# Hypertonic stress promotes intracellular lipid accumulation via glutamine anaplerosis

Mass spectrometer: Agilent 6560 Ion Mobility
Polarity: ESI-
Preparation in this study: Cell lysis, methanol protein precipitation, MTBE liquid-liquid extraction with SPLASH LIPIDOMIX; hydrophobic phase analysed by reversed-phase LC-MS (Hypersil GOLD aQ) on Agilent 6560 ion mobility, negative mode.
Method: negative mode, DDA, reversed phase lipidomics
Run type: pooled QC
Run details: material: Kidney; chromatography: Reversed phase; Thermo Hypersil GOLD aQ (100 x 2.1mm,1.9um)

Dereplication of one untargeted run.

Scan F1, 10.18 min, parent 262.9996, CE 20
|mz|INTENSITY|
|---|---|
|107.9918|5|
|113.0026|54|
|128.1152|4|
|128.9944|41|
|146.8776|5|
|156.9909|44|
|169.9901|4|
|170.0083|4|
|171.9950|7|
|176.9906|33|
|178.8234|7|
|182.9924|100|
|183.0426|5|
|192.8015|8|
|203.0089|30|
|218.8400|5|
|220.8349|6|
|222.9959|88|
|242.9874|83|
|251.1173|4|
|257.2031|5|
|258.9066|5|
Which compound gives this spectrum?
No annotation.

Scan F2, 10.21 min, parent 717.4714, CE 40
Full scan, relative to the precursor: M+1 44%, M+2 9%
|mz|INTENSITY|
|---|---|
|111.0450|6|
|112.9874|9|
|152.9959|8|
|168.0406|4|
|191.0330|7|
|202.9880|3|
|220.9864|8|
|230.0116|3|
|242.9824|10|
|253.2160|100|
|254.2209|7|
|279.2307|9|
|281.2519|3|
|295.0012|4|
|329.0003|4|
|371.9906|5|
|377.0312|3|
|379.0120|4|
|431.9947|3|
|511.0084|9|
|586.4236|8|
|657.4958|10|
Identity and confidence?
phosphatidylglycerol (or its isomer BMP); PG 16:1_16:1; C38H71O10P; [M-H]-.
Assigned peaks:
  253.2160 C16H29O2-
  191.0330 C3H12O7P-
  152.9959 C3H6O5P-
  112.9874 C4HO4-
  111.0450 C6H7O2-

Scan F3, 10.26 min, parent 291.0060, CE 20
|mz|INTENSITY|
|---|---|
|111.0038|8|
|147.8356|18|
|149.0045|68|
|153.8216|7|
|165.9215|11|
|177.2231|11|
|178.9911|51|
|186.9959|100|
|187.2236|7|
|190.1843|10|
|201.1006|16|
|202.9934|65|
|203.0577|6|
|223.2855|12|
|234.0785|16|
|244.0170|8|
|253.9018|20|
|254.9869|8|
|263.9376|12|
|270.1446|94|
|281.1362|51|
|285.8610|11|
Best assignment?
Unassigned.

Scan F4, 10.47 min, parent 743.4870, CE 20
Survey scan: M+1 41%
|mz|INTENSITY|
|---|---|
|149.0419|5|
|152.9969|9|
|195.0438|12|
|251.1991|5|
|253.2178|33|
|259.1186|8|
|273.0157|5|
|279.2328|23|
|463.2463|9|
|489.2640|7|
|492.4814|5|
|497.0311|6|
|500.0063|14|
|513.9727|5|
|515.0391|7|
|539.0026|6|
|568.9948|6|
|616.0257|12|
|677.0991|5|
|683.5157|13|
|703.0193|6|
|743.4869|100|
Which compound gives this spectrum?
PG 16:1_18:2, C40H73O10P, [M-H]-; phosphatidylglycerol (or its isomer BMP) by its class-specific fragments. Double-bond positions are not determined.
Assigned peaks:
  743.4869 precursor
  463.2463 C22H40O8P-
  279.2328 C18H31O2-
  273.0157 C10H10O7P-
  259.1186 C12H19O6-
  195.0438 C13H7O2-

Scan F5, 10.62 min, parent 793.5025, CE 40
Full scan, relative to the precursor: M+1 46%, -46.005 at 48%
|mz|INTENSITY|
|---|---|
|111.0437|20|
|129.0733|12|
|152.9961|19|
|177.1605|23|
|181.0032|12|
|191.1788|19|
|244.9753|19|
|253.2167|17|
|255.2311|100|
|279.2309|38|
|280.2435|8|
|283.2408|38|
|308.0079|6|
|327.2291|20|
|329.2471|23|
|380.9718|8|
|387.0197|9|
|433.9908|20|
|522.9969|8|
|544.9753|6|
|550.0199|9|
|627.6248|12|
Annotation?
Head-group and chain ions give phosphatidylglycerol (or its isomer BMP): PG 16:1_22:5, C44H75O10P, [M-H]-. Double-bond positions are not determined.
Assigned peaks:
  329.2471 C22H33O2-
  327.2291 C15H36O5P-
  253.2167 C16H29O2-
  152.9961 C3H6O5P-

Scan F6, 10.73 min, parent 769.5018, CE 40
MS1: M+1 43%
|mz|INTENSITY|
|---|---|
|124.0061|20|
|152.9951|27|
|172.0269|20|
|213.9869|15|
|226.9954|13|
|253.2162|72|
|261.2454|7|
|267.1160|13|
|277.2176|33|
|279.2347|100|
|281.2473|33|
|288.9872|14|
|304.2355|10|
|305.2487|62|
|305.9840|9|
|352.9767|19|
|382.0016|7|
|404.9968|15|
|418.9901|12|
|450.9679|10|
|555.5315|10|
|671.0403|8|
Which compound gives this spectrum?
phosphatidylglycerol (or its isomer BMP); PG 36:4; C42H75O10P; [M-H]-.
Assigned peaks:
  305.2487 C20H33O2-
  281.2473 C18H33O2-
  253.2162 C16H29O2-
  226.9954 C5H8O8P-
  152.9951 C3H6O5P-

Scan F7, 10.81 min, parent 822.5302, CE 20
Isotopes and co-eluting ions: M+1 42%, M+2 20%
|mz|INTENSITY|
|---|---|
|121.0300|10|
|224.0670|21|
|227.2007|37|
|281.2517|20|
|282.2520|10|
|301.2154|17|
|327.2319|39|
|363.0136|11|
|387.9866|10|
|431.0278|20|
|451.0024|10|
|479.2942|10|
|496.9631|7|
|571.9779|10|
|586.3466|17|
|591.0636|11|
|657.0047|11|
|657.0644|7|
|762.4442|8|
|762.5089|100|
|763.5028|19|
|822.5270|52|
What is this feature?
phosphatidylcholine; PC 14:0_22:6; C44H76NO8P; [M+HCOO]-. Double-bond positions are not determined.
Assigned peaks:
  822.5270 precursor
  327.2319 C22H31O2-
  301.2154 C20H29O2-
  227.2007 C14H27O2-
  121.0300 C7H5O2-

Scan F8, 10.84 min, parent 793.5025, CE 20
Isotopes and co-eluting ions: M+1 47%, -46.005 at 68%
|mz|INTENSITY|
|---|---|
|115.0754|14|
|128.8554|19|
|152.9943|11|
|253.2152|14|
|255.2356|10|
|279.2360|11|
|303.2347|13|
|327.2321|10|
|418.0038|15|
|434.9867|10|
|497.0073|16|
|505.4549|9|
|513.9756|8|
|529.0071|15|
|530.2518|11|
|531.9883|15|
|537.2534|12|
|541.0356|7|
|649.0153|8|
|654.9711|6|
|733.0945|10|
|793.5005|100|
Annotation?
Lipid: PG 38:6 (C44H75O10P, [M-H]-). Sum composition; the individual chains are not resolved.
Assigned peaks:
  793.5005 precursor
  327.2321 C22H31O2-
  115.0754 C6H11O2-

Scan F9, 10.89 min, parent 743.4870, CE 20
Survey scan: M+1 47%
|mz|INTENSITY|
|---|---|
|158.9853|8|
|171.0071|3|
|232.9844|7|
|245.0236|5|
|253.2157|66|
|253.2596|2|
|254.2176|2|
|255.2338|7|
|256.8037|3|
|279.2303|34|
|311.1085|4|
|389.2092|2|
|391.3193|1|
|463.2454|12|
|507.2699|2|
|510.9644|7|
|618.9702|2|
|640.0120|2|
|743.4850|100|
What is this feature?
Ion formula probably C40H72O10P-.
Assigned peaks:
  743.4850 precursor
  463.2454 C22H40O8P-
  253.2157 C16H29O2-
  232.9844 C7H6O7P-
  158.9853 C5H4O4P-

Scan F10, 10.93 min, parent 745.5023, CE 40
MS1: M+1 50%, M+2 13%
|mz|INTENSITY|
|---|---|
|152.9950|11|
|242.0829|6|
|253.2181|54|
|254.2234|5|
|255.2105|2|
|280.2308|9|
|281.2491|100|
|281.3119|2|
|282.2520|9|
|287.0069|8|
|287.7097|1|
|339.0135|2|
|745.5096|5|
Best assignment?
phosphatidylglycerol (or its isomer BMP); PG 16:1_18:1; C40H75O10P; [M-H]-.
Assigned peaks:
  152.9950 C3H6O5P-

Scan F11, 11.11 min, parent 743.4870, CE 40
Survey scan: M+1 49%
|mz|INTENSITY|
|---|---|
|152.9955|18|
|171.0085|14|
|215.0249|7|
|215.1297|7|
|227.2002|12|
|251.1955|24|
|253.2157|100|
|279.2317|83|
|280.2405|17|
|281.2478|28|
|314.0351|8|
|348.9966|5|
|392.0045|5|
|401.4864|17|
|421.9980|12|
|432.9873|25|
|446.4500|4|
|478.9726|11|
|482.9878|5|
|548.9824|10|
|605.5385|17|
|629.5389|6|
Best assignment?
[M-H]- of PG 16:1_18:2, C40H73O10P (rule-based lipid annotation).
Assigned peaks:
  281.2478 C18H33O2-
  279.2317 C18H31O2-
  253.2157 C16H29O2-
  227.2002 C14H27O2-
  152.9955 C3H6O5P-

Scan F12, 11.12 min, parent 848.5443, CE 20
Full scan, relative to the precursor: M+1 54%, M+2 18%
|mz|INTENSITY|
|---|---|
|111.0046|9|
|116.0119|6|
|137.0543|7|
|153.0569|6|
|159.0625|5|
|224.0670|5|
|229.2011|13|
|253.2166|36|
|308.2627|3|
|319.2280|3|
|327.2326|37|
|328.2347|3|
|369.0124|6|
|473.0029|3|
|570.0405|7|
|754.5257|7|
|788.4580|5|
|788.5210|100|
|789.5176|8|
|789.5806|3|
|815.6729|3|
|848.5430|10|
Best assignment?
[M+HCOO]- of PC 16:1_22:6, C46H78NO8P (rule-based lipid annotation). Double-bond positions are not determined.
Assigned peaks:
  848.5430 precursor
  788.5210 C45H75NO8P- loss of C2H4O2
  327.2326 C22H31O2-
  253.2166 C16H29O2-

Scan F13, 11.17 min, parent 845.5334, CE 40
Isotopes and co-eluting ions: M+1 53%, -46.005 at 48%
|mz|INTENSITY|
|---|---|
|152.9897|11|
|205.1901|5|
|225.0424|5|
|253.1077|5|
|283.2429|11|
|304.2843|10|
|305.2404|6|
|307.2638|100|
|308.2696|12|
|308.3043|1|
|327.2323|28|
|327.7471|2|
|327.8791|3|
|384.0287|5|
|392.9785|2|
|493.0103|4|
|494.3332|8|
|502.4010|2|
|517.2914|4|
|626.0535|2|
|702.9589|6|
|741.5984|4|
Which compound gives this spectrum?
Ion formula C48H78O10P-; adduct and structure open. Class: Glycerophospholipids. (p = 1.00).
Assigned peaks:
  327.2323 C22H31O2-
  307.2638 C20H35O2-
  283.2429 C21H31-
  253.1077 C13H17O5-

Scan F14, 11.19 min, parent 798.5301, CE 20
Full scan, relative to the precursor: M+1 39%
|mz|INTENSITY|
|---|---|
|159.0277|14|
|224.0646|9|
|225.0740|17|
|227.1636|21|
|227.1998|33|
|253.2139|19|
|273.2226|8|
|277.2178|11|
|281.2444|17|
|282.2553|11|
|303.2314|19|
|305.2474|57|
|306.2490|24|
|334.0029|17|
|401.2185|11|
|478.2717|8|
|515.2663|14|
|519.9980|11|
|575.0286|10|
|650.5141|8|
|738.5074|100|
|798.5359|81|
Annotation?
Level 3: PC 14:0_20:4 | C42H76NO8P | [M+HCOO]-. Chain lengths come from the fragments; sn-positions and double-bond positions are open.
Assigned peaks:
  798.5359 precursor
  738.5074 C41H73NO8P- loss of C2H4O2
  650.5141 C42H68NO4-
  478.2717 C26H41NO5P-
  305.2474 C20H33O2-
  303.2314 C20H31O2-
  227.1636 C13H23O3-

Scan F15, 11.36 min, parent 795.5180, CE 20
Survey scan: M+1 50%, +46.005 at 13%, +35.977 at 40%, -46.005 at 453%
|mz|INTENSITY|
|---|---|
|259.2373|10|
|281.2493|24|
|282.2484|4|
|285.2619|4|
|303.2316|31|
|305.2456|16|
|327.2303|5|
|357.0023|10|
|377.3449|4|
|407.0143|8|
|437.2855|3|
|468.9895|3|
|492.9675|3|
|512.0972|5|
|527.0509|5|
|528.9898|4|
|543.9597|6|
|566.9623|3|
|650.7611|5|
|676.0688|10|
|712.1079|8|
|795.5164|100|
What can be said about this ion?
[M-H]- of PG 18:1_20:4, C44H77O10P (rule-based lipid annotation). Chain lengths come from the fragments; sn-positions and double-bond positions are open.
Assigned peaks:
  795.5164 precursor
  327.2303 C15H36O5P-
  303.2316 C20H31O2-

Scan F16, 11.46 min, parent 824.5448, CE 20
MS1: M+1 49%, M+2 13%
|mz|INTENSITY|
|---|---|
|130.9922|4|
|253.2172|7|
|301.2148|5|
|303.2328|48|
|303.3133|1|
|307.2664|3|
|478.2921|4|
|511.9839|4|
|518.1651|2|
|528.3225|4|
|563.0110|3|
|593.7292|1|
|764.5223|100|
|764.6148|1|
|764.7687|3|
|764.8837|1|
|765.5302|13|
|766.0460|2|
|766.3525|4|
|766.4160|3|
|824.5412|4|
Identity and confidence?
[M+HCOO]- of PC 16:1_20:4, C44H78NO8P (rule-based lipid annotation).
Assigned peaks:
  824.5412 precursor
  765.5302 C43H76NO8P-•
  764.5223 C43H75NO8P- loss of C2H4O2
  303.2328 C20H31O2-
  253.2172 C16H29O2-

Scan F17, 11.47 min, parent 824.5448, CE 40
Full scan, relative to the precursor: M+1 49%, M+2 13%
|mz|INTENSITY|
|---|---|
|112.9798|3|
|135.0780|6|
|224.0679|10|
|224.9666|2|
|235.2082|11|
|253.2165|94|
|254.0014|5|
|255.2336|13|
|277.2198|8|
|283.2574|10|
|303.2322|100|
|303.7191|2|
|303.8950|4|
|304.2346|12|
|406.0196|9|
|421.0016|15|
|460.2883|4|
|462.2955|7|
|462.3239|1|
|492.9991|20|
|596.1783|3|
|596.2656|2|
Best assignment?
[M+HCOO]- of PC 36:5, C44H78NO8P. (p = 1.00).
Assigned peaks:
  303.2322 C20H31O2-
  253.2165 C16H29O2-
  224.0679 C7H15NO5P-

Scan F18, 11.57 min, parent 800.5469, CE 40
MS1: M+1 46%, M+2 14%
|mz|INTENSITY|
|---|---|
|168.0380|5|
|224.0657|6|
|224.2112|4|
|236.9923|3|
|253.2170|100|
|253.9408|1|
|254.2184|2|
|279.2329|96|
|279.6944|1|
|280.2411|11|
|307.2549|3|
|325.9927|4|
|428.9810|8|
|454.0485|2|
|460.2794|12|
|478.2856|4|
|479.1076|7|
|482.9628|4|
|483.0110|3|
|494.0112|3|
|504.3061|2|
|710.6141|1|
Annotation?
C43H79NO10P-; most likely C42H78NO8P as [M+HCOO]-. No structure assigned. Class: Glycerophospholipids. (p = 0.96).
Assigned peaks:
  279.2329 C18H31O2-
  253.2170 C16H29O2-

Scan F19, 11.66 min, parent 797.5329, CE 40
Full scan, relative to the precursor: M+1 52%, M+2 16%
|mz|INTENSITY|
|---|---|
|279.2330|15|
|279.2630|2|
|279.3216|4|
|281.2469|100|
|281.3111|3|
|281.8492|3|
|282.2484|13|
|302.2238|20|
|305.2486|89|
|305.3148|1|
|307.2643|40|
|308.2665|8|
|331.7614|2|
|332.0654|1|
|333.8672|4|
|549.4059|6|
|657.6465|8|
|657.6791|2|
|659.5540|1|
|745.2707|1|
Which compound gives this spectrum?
C44H78O10P-; most likely C44H79O10P as [M-H]-. No structure assigned. Class: Glycerophospholipids. (p = 0.97).
Assigned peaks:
  549.4059 C33H58O4P-
  307.2643 C20H35O2-
  305.2486 C20H33O2-
  302.2238 C20H30O2-•
  281.2469 C18H33O2-
  279.2330 C18H31O2-

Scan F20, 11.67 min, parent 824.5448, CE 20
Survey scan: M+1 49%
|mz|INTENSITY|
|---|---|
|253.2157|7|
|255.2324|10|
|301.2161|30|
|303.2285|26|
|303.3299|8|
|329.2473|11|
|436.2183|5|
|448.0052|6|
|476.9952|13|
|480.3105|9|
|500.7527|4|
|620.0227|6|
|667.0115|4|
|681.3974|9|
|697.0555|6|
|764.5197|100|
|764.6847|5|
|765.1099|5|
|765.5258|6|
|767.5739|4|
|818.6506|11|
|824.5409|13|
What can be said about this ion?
Head-group and chain ions give phosphatidylcholine: PC 16:0_20:5, C44H78NO8P, [M+HCOO]-. Chain lengths come from the fragments; sn-positions and double-bond positions are open.
Assigned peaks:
  824.5409 precursor
  764.5197 C43H75NO8P- loss of C2H4O2
  329.2473 C22H33O2-
  301.2161 C20H29O2-
  255.2324 C16H31O2-
  253.2157 C16H29O2-

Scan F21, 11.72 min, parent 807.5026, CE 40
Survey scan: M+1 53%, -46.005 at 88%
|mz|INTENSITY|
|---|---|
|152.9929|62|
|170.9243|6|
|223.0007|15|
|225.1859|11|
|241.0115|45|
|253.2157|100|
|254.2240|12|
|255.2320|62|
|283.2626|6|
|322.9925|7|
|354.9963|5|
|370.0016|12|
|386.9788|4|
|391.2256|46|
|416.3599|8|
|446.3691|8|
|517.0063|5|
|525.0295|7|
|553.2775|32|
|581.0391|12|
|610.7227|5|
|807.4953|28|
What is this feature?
phosphatidylinositol; PI 16:0_16:1; C41H77O13P; [M-H]-. Chain lengths come from the fragments; sn-positions and double-bond positions are open.
Assigned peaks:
  807.4953 precursor
  553.2775 C25H46O11P-
  283.2626 C18H35O2-
  255.2320 C16H31O2-
  253.2157 C16H29O2-
  241.0115 C6H10O8P-
  225.1859 C14H25O2-
  223.0007 C6H8O7P-

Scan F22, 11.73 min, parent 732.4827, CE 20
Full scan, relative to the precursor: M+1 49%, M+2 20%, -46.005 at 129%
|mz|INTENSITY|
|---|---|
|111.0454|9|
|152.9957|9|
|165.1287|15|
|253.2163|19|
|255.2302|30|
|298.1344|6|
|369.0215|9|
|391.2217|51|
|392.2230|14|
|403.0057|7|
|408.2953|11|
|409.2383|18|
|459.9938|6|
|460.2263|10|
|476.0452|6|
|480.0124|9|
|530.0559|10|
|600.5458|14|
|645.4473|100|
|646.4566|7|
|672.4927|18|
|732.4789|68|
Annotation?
Ion formula C38H71NO10P-; adduct and structure open. Class: Glycerophospholipids. (p = 1.00).
Assigned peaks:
  732.4789 precursor
  645.4473 C35H66O8P- loss of C3H5NO2
  409.2383 C22H36NO4P-•
  408.2953 C20H42NO7-
  253.2163 C16H29O2-
  165.1287 C11H17O-
  152.9957 C3H6O5P-
  111.0454 C6H7O2-

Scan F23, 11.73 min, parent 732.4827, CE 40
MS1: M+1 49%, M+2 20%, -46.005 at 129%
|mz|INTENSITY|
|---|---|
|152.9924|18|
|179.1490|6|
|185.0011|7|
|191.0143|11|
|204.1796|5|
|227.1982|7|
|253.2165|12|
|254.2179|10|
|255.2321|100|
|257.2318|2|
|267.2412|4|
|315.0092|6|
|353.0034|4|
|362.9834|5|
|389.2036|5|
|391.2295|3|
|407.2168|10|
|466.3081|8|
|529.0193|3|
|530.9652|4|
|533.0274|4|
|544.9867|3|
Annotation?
Ion formula C38H71NO10P-; adduct and structure open. Class: Glycerophospholipids. (p = 1.00).
Assigned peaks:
  466.3081 C26H45NO4P-
  255.2321 C16H31O2-
  253.2165 C16H29O2-
  185.0011 C7H6O4P-

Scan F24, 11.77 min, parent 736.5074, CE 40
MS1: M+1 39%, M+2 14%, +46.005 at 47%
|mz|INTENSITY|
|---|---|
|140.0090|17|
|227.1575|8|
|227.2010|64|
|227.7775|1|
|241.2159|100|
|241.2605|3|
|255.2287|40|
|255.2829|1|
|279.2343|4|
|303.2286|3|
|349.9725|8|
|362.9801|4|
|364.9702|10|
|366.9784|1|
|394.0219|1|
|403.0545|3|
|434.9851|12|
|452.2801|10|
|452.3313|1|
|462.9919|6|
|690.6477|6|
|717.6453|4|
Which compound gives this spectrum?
Not annotated.

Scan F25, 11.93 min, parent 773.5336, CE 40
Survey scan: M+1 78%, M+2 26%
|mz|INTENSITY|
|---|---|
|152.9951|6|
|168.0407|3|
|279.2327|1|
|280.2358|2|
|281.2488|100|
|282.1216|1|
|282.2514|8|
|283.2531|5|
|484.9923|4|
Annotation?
Lipid: PG 18:1_18:1 (C42H79O10P, [M-H]-). Chain lengths come from the fragments; sn-positions and double-bond positions are open.
Assigned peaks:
  152.9951 C3H6O5P-
